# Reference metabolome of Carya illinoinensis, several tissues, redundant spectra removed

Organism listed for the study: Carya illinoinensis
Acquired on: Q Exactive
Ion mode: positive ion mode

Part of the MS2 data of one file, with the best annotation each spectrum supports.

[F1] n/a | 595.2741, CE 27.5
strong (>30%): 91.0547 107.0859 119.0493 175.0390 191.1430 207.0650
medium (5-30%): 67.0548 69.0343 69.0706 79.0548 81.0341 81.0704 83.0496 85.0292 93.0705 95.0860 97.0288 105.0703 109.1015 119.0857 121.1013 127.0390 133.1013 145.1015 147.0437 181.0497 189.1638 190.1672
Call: Composition C30H43O12+; not identified further. Confidence 0.99.
Assigned peaks: m/z 207.0650 C11H11O4+ | m/z 191.1430 C13H19O+ | m/z 189.1638 C14H21+ | m/z 181.0497 C9H9O4+ | m/z 175.0390 C10H7O3+ | m/z 147.0437 C9H7O2+ | m/z 145.1015 C11H13+ | m/z 133.1013 C10H13+ | m/z 127.0390 C6H7O3+ | m/z 121.1013 C9H13+ | m/z 119.0857 C9H11+ | m/z 119.0493 C8H7O+ | m/z 109.1015 C8H13+ | m/z 107.0859 C8H11+ | m/z 105.0703 C8H9+ | m/z 97.0288 C5H5O2+ | m/z 95.0860 C7H11+ | m/z 93.0705 C7H9+ | m/z 91.0547 C7H7+ | m/z 85.0292 C4H5O2+ | m/z 83.0496 C5H7O+ | m/z 81.0704 C6H9+ | m/z 81.0341 C5H5O+ | m/z 79.0548 C6H7+ | m/z 69.0706 C5H9+ | m/z 69.0343 C4H5O+ | m/z 67.0548 C5H7+

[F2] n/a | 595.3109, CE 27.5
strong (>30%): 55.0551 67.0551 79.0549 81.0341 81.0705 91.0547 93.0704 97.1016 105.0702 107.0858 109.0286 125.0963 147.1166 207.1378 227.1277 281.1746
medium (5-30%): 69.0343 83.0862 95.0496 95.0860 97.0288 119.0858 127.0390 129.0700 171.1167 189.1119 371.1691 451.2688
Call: Composition C31H47O11+; not identified further. Confidence 0.99.
Assigned peaks: m/z 451.2688 C25H39O7+ | m/z 281.1746 C16H25O4+ | m/z 227.1277 C12H19O4+ | m/z 207.1378 C13H19O2+ | m/z 189.1119 C9H17O4+ | m/z 171.1167 C13H15+ | m/z 147.1166 C11H15+ | m/z 129.0700 C10H9+ | m/z 127.0390 C6H7O3+ | m/z 125.0963 C8H13O+ | m/z 119.0858 C9H11+ | m/z 109.0286 C6H5O2+ | m/z 107.0858 C8H11+ | m/z 105.0702 C8H9+ | m/z 97.1016 C7H13+ | m/z 97.0288 C5H5O2+ | m/z 95.0860 C7H11+ | m/z 95.0496 C6H7O+ | m/z 93.0704 C7H9+ | m/z 91.0547 C7H7+ | m/z 83.0862 C6H11+ | m/z 81.0705 C6H9+ | m/z 81.0341 C5H5O+ | m/z 79.0549 C6H7+ | m/z 69.0343 C4H5O+ | m/z 67.0551 C5H7+ | m/z 55.0551 C4H7+

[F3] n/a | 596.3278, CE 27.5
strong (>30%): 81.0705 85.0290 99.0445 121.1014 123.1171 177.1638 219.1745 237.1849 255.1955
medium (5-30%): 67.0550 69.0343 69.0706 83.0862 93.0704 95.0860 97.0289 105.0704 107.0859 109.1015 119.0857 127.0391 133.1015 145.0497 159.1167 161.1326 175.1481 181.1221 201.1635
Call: C27H50NO13+; most likely C27H46O13 as [M+NH4]+. No structure assigned. Confidence 0.99.
Assigned peaks: m/z 255.1955 C15H27O3+ | m/z 237.1849 C15H25O2+ | m/z 219.1745 C15H23O+ | m/z 201.1635 C15H21+ | m/z 181.1221 C11H17O2+ | m/z 177.1638 C13H21+ | m/z 175.1481 C13H19+ | m/z 161.1326 C12H17+ | m/z 159.1167 C12H15+ | m/z 145.0497 C6H9O4+ | m/z 133.1015 C10H13+ | m/z 127.0391 C6H7O3+ | m/z 123.1171 C9H15+ | m/z 121.1014 C9H13+ | m/z 119.0857 C9H11+ | m/z 109.1015 C8H13+ | m/z 107.0859 C8H11+ | m/z 105.0704 C8H9+ | m/z 99.0445 C5H7O2+ | m/z 97.0289 C5H5O2+ | m/z 95.0860 C7H11+ | m/z 93.0704 C7H9+ | m/z 85.0290 C4H5O2+ | m/z 83.0862 C6H11+ | m/z 81.0705 C6H9+ | m/z 69.0706 C5H9+ | m/z 69.0343 C4H5O+ | m/z 67.0550 C5H7+

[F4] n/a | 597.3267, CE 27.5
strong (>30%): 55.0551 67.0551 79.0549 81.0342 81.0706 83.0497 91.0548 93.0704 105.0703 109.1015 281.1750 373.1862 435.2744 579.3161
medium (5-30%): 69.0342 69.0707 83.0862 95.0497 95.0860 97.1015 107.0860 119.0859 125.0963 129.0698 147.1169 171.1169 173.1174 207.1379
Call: Composition C31H49O11+; not identified further. Confidence 0.91.
Assigned peaks: m/z 579.3161 C31H47O10+ (H2O lost) | m/z 435.2744 C25H39O6+ | m/z 373.1862 C18H29O8+ | m/z 281.1750 C16H25O4+ | m/z 207.1379 C13H19O2+ | m/z 173.1174 C9H17O3+ | m/z 171.1169 C13H15+ | m/z 147.1169 C11H15+ | m/z 129.0698 C10H9+ | m/z 125.0963 C8H13O+ | m/z 119.0859 C9H11+ | m/z 109.1015 C8H13+ | m/z 107.0860 C8H11+ | m/z 105.0703 C8H9+ | m/z 97.1015 C7H13+ | m/z 95.0860 C7H11+ | m/z 95.0497 C6H7O+ | m/z 93.0704 C7H9+ | m/z 91.0548 C7H7+ | m/z 83.0862 C6H11+ | m/z 83.0497 C5H7O+ | m/z 81.0706 C6H9+ | m/z 81.0342 C5H5O+ | m/z 79.0549 C6H7+ | m/z 69.0707 C5H9+ | m/z 69.0342 C4H5O+ | m/z 67.0551 C5H7+ | m/z 55.0551 C4H7+

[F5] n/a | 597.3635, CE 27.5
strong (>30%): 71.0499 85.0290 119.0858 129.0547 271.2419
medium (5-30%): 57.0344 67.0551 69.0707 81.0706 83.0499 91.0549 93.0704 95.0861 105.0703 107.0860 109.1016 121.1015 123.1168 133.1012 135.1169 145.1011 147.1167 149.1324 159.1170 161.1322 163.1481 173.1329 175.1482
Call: Composition C32H53O10+; not identified further. Confidence 1.00.
Assigned peaks: m/z 271.2419 C20H31+ | m/z 175.1482 C13H19+ | m/z 173.1329 C13H17+ | m/z 163.1481 C12H19+ | m/z 161.1322 C12H17+ | m/z 159.1170 C12H15+ | m/z 149.1324 C11H17+ | m/z 147.1167 C11H15+ | m/z 145.1011 C11H13+ | m/z 135.1169 C10H15+ | m/z 133.1012 C10H13+ | m/z 129.0547 C6H9O3+ | m/z 123.1168 C9H15+ | m/z 121.1015 C9H13+ | m/z 119.0858 C9H11+ | m/z 109.1016 C8H13+ | m/z 107.0860 C8H11+ | m/z 105.0703 C8H9+ | m/z 95.0861 C7H11+ | m/z 93.0704 C7H9+ | m/z 91.0549 C7H7+ | m/z 85.0290 C4H5O2+ | m/z 83.0499 C5H7O+ | m/z 81.0706 C6H9+ | m/z 71.0499 C4H7O+ | m/z 69.0707 C5H9+ | m/z 67.0551 C5H7+ | m/z 57.0344 C3H5O+

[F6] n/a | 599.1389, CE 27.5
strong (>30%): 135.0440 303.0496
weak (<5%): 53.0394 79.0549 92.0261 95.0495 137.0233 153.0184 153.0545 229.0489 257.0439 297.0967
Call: Composition C29H27O14+; not identified further. Confidence 0.99.
Assigned peaks: m/z 303.0496 C15H11O7+ | m/z 135.0440 C8H7O2+ | m/z 95.0495 C6H7O+

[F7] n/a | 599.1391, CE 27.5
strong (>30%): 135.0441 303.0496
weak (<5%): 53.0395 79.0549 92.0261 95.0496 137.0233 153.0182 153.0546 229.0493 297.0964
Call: Composition C29H27O14+; not identified further. Confidence 0.99.
Assigned peaks: m/z 303.0496 C15H11O7+ | m/z 135.0441 C8H7O2+

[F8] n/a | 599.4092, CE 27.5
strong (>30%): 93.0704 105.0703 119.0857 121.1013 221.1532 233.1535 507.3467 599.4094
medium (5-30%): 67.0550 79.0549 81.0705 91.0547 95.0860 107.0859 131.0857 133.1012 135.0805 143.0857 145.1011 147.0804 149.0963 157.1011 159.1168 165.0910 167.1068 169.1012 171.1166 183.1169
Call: Composition C40H55O4+; not identified further. Confidence 0.96.
Assigned peaks: m/z 599.4094 precursor | m/z 507.3467 C33H47O4+ (C7H8 lost) | m/z 233.1535 C15H21O2+ | m/z 221.1532 C14H21O2+ | m/z 183.1169 C14H15+ | m/z 171.1166 C13H15+ | m/z 169.1012 C13H13+ | m/z 167.1068 C10H15O2+ | m/z 165.0910 C10H13O2+ | m/z 159.1168 C12H15+ | m/z 157.1011 C12H13+ | m/z 149.0963 C10H13O+ | m/z 147.0804 C10H11O+ | m/z 145.1011 C11H13+ | m/z 143.0857 C11H11+ | m/z 135.0805 C9H11O+ | m/z 133.1012 C10H13+ | m/z 131.0857 C10H11+ | m/z 121.1013 C9H13+ | m/z 119.0857 C9H11+ | m/z 107.0859 C8H11+ | m/z 105.0703 C8H9+ | m/z 95.0860 C7H11+ | m/z 93.0704 C7H9+ | m/z 91.0547 C7H7+ | m/z 81.0705 C6H9+ | m/z 79.0549 C6H7+ | m/z 67.0550 C5H7+

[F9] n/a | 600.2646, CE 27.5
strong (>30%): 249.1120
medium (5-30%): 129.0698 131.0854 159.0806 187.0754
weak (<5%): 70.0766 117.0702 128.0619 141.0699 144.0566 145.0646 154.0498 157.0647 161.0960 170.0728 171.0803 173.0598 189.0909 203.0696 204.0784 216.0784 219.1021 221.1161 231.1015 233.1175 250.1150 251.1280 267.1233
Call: C28H42NO13+; most likely C28H38O13 as [M+NH4]+. No structure assigned. Class: Lignan glycosides. Confidence 1.00.
Assigned peaks: m/z 249.1120 C14H17O4+ | m/z 187.0754 C12H11O2+ | m/z 159.0806 C11H11O+ | m/z 131.0854 C10H11+ | m/z 129.0698 C10H9+
Structure candidates for C28H38O13 [M+NH4]+, most likely first: Lyoniresinol 9'-glucoside, COc1cc(C2c3c(cc(OC)c(O)c3OC)CC(CO)C2COC2OC(CO)C(O)C(O)C2O)cc(OC)c1O (0.26) | Lyoniresinol 9-glucoside, COc1cc(C2c3c(cc(OC)c(O)c3OC)CC(COC3OC(CO)C(O)C(O)C3O)C2CO)cc(OC)c1O (0.07) | not listed (0.67)

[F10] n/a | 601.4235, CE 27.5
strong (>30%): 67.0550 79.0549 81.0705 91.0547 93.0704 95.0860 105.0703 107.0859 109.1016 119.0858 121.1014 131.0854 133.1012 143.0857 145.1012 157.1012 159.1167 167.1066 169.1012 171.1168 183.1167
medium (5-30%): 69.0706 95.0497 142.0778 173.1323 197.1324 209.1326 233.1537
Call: Composition C40H57O4+; not identified further. Class: Prenol lipids. Confidence 0.99.
Assigned peaks: m/z 233.1537 C15H21O2+ | m/z 209.1326 C16H17+ | m/z 197.1324 C15H17+ | m/z 183.1167 C14H15+ | m/z 173.1323 C13H17+ | m/z 171.1168 C13H15+ | m/z 169.1012 C13H13+ | m/z 167.1066 C10H15O2+ | m/z 159.1167 C12H15+ | m/z 157.1012 C12H13+ | m/z 145.1012 C11H13+ | m/z 143.0857 C11H11+ | m/z 142.0778 C11H10+• | m/z 133.1012 C10H13+ | m/z 131.0854 C10H11+ | m/z 121.1014 C9H13+ | m/z 119.0858 C9H11+ | m/z 109.1016 C8H13+ | m/z 107.0859 C8H11+ | m/z 105.0703 C8H9+ | m/z 95.0860 C7H11+ | m/z 95.0497 C6H7O+ | m/z 93.0704 C7H9+ | m/z 91.0547 C7H7+ | m/z 81.0705 C6H9+ | m/z 79.0549 C6H7+ | m/z 69.0706 C5H9+ | m/z 67.0550 C5H7+

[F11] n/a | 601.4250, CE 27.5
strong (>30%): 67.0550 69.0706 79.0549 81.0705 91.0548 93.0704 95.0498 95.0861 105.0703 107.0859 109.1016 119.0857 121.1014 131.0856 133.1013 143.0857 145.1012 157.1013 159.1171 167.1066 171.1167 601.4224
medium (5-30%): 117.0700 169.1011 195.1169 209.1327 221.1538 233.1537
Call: Composition C40H57O4+; not identified further. Class: Prenol lipids. Confidence 0.99.
Assigned peaks: m/z 601.4224 precursor | m/z 233.1537 C15H21O2+ | m/z 221.1538 C14H21O2+ | m/z 209.1327 C16H17+ | m/z 195.1169 C15H15+ | m/z 171.1167 C13H15+ | m/z 169.1011 C13H13+ | m/z 167.1066 C10H15O2+ | m/z 159.1171 C12H15+ | m/z 157.1013 C12H13+ | m/z 145.1012 C11H13+ | m/z 143.0857 C11H11+ | m/z 133.1013 C10H13+ | m/z 131.0856 C10H11+ | m/z 121.1014 C9H13+ | m/z 119.0857 C9H11+ | m/z 117.0700 C9H9+ | m/z 109.1016 C8H13+ | m/z 107.0859 C8H11+ | m/z 105.0703 C8H9+ | m/z 95.0861 C7H11+ | m/z 95.0498 C6H7O+ | m/z 93.0704 C7H9+ | m/z 91.0548 C7H7+ | m/z 81.0705 C6H9+ | m/z 79.0549 C6H7+ | m/z 69.0706 C5H9+ | m/z 67.0550 C5H7+

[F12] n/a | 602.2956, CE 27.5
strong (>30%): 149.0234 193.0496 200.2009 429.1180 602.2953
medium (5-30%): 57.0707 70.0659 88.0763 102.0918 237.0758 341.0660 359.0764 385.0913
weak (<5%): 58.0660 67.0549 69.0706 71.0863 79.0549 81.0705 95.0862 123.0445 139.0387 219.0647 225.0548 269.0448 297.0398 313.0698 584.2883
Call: Precursor ion composition C32H44NO10+; no structure assigned.
Assigned peaks: m/z 602.2953 precursor | m/z 429.1180 C22H21O9+ | m/z 385.0913 C20H17O8+ | m/z 359.0764 C18H15O8+ | m/z 341.0660 C18H13O7+ | m/z 237.0758 C12H13O5+ | m/z 200.2009 C12H26NO+ | m/z 193.0496 C10H9O4+ | m/z 149.0234 C8H5O3+ | m/z 139.0387 C7H7O3+ | m/z 102.0918 C5H12NO+ | m/z 88.0763 C4H10NO+ | m/z 71.0863 C5H11+ | m/z 70.0659 C4H8N+ | m/z 58.0660 C3H8N+ | m/z 57.0707 C4H9+

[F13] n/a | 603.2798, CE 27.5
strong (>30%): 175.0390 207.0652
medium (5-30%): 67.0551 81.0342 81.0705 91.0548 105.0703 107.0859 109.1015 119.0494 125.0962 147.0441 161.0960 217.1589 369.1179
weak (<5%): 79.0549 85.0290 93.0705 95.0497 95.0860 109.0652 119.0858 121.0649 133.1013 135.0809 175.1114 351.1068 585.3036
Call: Composition C32H43O11+; not identified further. Confidence 0.99.
Assigned peaks: m/z 369.1179 C17H21O9+ | m/z 351.1068 C17H19O8+ | m/z 217.1589 C15H21O+ | m/z 207.0652 C11H11O4+ | m/z 175.1114 C12H15O+ | m/z 175.0390 C10H7O3+ | m/z 161.0960 C11H13O+ | m/z 147.0441 C9H7O2+ | m/z 135.0809 C9H11O+ | m/z 125.0962 C8H13O+ | m/z 119.0858 C9H11+ | m/z 119.0494 C8H7O+ | m/z 109.1015 C8H13+ | m/z 107.0859 C8H11+ | m/z 105.0703 C8H9+ | m/z 93.0705 C7H9+ | m/z 91.0548 C7H7+ | m/z 81.0705 C6H9+ | m/z 81.0342 C5H5O+ | m/z 67.0551 C5H7+

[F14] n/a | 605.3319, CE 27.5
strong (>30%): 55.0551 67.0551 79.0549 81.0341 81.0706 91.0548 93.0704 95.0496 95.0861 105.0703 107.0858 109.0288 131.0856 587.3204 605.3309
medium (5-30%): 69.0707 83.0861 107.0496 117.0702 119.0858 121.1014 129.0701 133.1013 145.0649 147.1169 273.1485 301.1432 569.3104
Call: Composition C33H49O10+; not identified further. Confidence 0.96.
Assigned peaks: m/z 605.3309 precursor | m/z 587.3204 C33H47O9+ (H2O lost) | m/z 569.3104 C33H45O8+ (2 H2O lost) | m/z 301.1432 C18H21O4+ | m/z 273.1485 C17H21O3+ | m/z 147.1169 C11H15+ | m/z 145.0649 C10H9O+ | m/z 133.1013 C10H13+ | m/z 131.0856 C10H11+ | m/z 129.0701 C10H9+ | m/z 121.1014 C9H13+ | m/z 119.0858 C9H11+ | m/z 117.0702 C9H9+ | m/z 109.0288 C6H5O2+ | m/z 107.0858 C8H11+ | m/z 107.0496 C7H7O+ | m/z 105.0703 C8H9+ | m/z 95.0861 C7H11+ | m/z 95.0496 C6H7O+ | m/z 93.0704 C7H9+ | m/z 91.0548 C7H7+ | m/z 83.0861 C6H11+ | m/z 81.0706 C6H9+ | m/z 81.0341 C5H5O+ | m/z 79.0549 C6H7+ | m/z 69.0707 C5H9+ | m/z 67.0551 C5H7+ | m/z 55.0551 C4H7+

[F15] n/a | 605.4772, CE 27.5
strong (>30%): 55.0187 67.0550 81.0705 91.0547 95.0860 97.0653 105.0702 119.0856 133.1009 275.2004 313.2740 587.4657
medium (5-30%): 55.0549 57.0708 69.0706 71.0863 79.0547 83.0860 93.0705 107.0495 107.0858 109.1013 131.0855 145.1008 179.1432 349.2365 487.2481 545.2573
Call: Composition C37H65O6+; not identified further. Confidence 0.92.
Assigned peaks: m/z 313.2740 C19H37O3+ | m/z 275.2004 C18H27O2+ | m/z 179.1432 C12H19O+ | m/z 145.1008 C11H13+ | m/z 133.1009 C10H13+ | m/z 131.0855 C10H11+ | m/z 119.0856 C9H11+ | m/z 109.1013 C8H13+ | m/z 107.0858 C8H11+ | m/z 107.0495 C7H7O+ | m/z 105.0702 C8H9+ | m/z 97.0653 C6H9O+ | m/z 95.0860 C7H11+ | m/z 93.0705 C7H9+ | m/z 91.0547 C7H7+ | m/z 83.0860 C6H11+ | m/z 81.0705 C6H9+ | m/z 79.0547 C6H7+ | m/z 71.0863 C5H11+ | m/z 69.0706 C5H9+ | m/z 67.0550 C5H7+ | m/z 57.0708 C4H9+ | m/z 55.0549 C4H7+ | m/z 55.0187 C3H3O+

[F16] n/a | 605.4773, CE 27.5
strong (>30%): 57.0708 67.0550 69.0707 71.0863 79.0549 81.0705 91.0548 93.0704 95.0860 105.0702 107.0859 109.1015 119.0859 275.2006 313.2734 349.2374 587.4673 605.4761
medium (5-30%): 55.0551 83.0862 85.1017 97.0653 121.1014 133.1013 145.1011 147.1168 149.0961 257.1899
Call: Composition C37H65O6+; not identified further. Confidence 0.94.
Assigned peaks: m/z 605.4761 precursor | m/z 587.4673 C37H63O5+ (H2O lost) | m/z 349.2374 C21H33O4+ | m/z 313.2734 C19H37O3+ | m/z 275.2006 C18H27O2+ | m/z 257.1899 C18H25O+ | m/z 149.0961 C10H13O+ | m/z 147.1168 C11H15+ | m/z 145.1011 C11H13+ | m/z 133.1013 C10H13+ | m/z 121.1014 C9H13+ | m/z 119.0859 C9H11+ | m/z 109.1015 C8H13+ | m/z 107.0859 C8H11+ | m/z 105.0702 C8H9+ | m/z 97.0653 C6H9O+ | m/z 95.0860 C7H11+ | m/z 93.0704 C7H9+ | m/z 91.0548 C7H7+ | m/z 85.1017 C6H13+ | m/z 83.0862 C6H11+ | m/z 81.0705 C6H9+ | m/z 79.0549 C6H7+ | m/z 71.0863 C5H11+ | m/z 69.0707 C5H9+ | m/z 67.0550 C5H7+ | m/z 57.0708 C4H9+ | m/z 55.0551 C4H7+

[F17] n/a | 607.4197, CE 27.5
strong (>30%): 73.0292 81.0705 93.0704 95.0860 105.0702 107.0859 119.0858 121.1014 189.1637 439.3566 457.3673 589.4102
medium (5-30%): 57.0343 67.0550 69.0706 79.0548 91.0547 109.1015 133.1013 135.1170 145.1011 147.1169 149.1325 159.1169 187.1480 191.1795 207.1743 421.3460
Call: C35H59O8+; most likely C35H58O8 as [M+H]+. No structure assigned. Confidence 0.95.
Assigned peaks: m/z 589.4102 C35H57O7+ (H2O lost) | m/z 457.3673 C30H49O3+ | m/z 439.3566 C30H47O2+ | m/z 207.1743 C14H23O+ | m/z 191.1795 C14H23+ | m/z 189.1637 C14H21+ | m/z 187.1480 C14H19+ | m/z 159.1169 C12H15+ | m/z 149.1325 C11H17+ | m/z 147.1169 C11H15+ | m/z 145.1011 C11H13+ | m/z 135.1170 C10H15+ | m/z 133.1013 C10H13+ | m/z 121.1014 C9H13+ | m/z 119.0858 C9H11+ | m/z 109.1015 C8H13+ | m/z 107.0859 C8H11+ | m/z 105.0702 C8H9+ | m/z 95.0860 C7H11+ | m/z 93.0704 C7H9+ | m/z 91.0547 C7H7+ | m/z 81.0705 C6H9+ | m/z 79.0548 C6H7+ | m/z 73.0292 C3H5O2+ | m/z 69.0706 C5H9+ | m/z 67.0550 C5H7+ | m/z 57.0343 C3H5O+
Structure candidates for C35H58O8 [M+H]+, most likely first: CC1(C)CC2C3=CCC4C5(C)CCC(O)C(C)(CO)C5CCC4(C)C3(C)CCC2(C)C(OC2OCC(O)C(O)C2O)C1O (0.18) | not listed (0.82)

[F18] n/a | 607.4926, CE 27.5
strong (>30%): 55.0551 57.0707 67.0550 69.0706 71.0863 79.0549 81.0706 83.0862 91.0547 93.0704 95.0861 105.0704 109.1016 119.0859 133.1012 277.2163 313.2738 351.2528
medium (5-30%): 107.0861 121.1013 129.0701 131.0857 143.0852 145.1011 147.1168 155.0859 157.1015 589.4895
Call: Tentative composition C37H67O6+.
Assigned peaks: m/z 351.2528 C21H35O4+ | m/z 313.2738 C19H37O3+ | m/z 277.2163 C18H29O2+ | m/z 157.1015 C12H13+ | m/z 155.0859 C12H11+ | m/z 147.1168 C11H15+ | m/z 145.1011 C11H13+ | m/z 143.0852 C11H11+ | m/z 133.1012 C10H13+ | m/z 131.0857 C10H11+ | m/z 129.0701 C10H9+ | m/z 121.1013 C9H13+ | m/z 119.0859 C9H11+ | m/z 109.1016 C8H13+ | m/z 107.0861 C8H11+ | m/z 105.0704 C8H9+ | m/z 95.0861 C7H11+ | m/z 93.0704 C7H9+ | m/z 91.0547 C7H7+ | m/z 83.0862 C6H11+ | m/z 81.0706 C6H9+ | m/z 79.0549 C6H7+ | m/z 71.0863 C5H11+ | m/z 69.0706 C5H9+ | m/z 67.0550 C5H7+ | m/z 57.0707 C4H9+ | m/z 55.0551 C4H7+

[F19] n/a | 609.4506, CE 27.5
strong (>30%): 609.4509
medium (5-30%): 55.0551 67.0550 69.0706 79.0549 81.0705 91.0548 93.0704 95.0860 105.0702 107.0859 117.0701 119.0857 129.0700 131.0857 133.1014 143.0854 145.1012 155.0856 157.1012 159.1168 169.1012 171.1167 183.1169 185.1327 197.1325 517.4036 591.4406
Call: Composition C39H61O5+; not identified further. Confidence 0.95.
Assigned peaks: m/z 609.4509 precursor | m/z 591.4406 C39H59O4+ (H2O lost) | m/z 517.4036 C36H53O2+ (C3H8O3 lost) | m/z 197.1325 C15H17+ | m/z 185.1327 C14H17+ | m/z 183.1169 C14H15+ | m/z 171.1167 C13H15+ | m/z 169.1012 C13H13+ | m/z 159.1168 C12H15+ | m/z 157.1012 C12H13+ | m/z 155.0856 C12H11+ | m/z 145.1012 C11H13+ | m/z 143.0854 C11H11+ | m/z 133.1014 C10H13+ | m/z 131.0857 C10H11+ | m/z 129.0700 C10H9+ | m/z 119.0857 C9H11+ | m/z 117.0701 C9H9+ | m/z 107.0859 C8H11+ | m/z 105.0702 C8H9+ | m/z 95.0860 C7H11+ | m/z 93.0704 C7H9+ | m/z 91.0548 C7H7+ | m/z 81.0705 C6H9+ | m/z 79.0549 C6H7+ | m/z 69.0706 C5H9+ | m/z 67.0550 C5H7+ | m/z 55.0551 C4H7+

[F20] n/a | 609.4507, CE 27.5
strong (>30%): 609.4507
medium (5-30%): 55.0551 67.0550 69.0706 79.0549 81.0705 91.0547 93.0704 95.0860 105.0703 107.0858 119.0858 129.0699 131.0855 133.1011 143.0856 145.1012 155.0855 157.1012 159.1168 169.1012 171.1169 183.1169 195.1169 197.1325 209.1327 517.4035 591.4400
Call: Composition C39H61O5+; not identified further. Confidence 0.95.
Assigned peaks: m/z 609.4507 precursor | m/z 591.4400 C39H59O4+ (H2O lost) | m/z 517.4035 C36H53O2+ (C3H8O3 lost) | m/z 209.1327 C16H17+ | m/z 197.1325 C15H17+ | m/z 195.1169 C15H15+ | m/z 183.1169 C14H15+ | m/z 171.1169 C13H15+ | m/z 169.1012 C13H13+ | m/z 159.1168 C12H15+ | m/z 157.1012 C12H13+ | m/z 155.0855 C12H11+ | m/z 145.1012 C11H13+ | m/z 143.0856 C11H11+ | m/z 133.1011 C10H13+ | m/z 131.0855 C10H11+ | m/z 129.0699 C10H9+ | m/z 119.0858 C9H11+ | m/z 107.0858 C8H11+ | m/z 105.0703 C8H9+ | m/z 95.0860 C7H11+ | m/z 93.0704 C7H9+ | m/z 91.0547 C7H7+ | m/z 81.0705 C6H9+ | m/z 79.0549 C6H7+ | m/z 69.0706 C5H9+ | m/z 67.0550 C5H7+ | m/z 55.0551 C4H7+
